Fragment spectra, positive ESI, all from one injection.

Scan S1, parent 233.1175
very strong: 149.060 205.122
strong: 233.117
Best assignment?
Fragment formulas: 205.122 C13H17O2+, 149.060 C9H9O2+. The ion is C14H17O3+. Likely class: Organooxygen compounds. RT = 239 s

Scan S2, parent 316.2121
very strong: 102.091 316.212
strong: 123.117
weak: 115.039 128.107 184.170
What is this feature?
Peaks explained: 123.117 C9H15+, 102.091 C5H12NO+. Likely formula C16H29NO5 ([M+H]+, ion C16H30NO5+). Likely class: Fatty Acyls. RT = 286 s.
Structure candidates for C16H29NO5 [M+H]+, most likely first: COC(=O)CCC(=O)OCCN1C(C)(C)CC(O)CC1(C)C 0.11; CC1(C)CC(OC(=O)CCCC(=O)O)CC(C)(C)N1CCO (in silico) 0.03; COC(=O)CCC(=O)OC1CC(C)(C)N(CCO)C(C)(C)C1 (in silico) 0.03; not listed 0.83

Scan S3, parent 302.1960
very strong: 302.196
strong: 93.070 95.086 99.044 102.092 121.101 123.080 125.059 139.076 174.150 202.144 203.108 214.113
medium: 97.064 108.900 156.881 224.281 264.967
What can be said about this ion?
Assigned ions: 139.076 C8H11O2+, 123.080 C8H11O+, 99.044 C5H7O2+. The ion is C15H28NO5+. RT = 277 s

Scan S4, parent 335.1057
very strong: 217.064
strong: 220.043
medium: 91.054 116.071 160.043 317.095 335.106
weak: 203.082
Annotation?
The precursor loses H2O (water) to 317.095. Diagnostic: 91.054 benzyl/tropylium. [M+H]+, C16H18N2O4S, CC1(C)SC2C(N=C(O)Cc3ccccc3)C(=O)N2C1C(=O)O, Penicillin G [level 2]. (Organic acids and derivatives / Carboxylic acids and derivatives). RT = 166 s

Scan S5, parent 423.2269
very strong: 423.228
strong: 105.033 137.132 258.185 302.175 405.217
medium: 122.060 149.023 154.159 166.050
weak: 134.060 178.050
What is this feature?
Assigned ions: 405.217 C25H29N2O3+, 302.175 C18H24NO3+, 258.185 C17H24NO+, 154.159 C10H20N+, 137.132 C10H17+, 105.033 C7H5O+. Likely formula C25H30N2O4 ([M+H]+, ion C25H31N2O4+). Likely class: Benzene and substituted derivatives. RT = 172 s

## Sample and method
Sample origin: Homo sapiens
Mass spectrometer: LTQ Orbitrap Velos
Method: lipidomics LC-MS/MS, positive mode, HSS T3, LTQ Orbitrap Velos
Treatment: icMERS-CoV infection
Material: primary lung fibroblasts
Time: 48 h
Dataset: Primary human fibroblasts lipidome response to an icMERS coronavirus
